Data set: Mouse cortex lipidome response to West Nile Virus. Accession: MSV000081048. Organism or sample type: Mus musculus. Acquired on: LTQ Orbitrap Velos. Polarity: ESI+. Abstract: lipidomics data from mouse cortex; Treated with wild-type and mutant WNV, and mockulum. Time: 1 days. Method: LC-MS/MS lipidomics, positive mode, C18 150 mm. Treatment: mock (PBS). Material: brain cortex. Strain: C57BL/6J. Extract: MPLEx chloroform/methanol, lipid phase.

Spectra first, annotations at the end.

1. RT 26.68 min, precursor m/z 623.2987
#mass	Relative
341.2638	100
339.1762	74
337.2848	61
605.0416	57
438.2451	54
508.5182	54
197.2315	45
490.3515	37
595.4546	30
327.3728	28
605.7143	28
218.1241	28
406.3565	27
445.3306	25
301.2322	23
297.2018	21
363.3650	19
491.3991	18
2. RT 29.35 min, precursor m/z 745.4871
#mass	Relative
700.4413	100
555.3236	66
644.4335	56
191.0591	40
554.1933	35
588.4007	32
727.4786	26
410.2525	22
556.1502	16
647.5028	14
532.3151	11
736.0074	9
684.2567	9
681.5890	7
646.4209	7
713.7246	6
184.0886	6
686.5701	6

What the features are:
1 (623.2987): Not annotated.
2 (745.4871): Unknown.
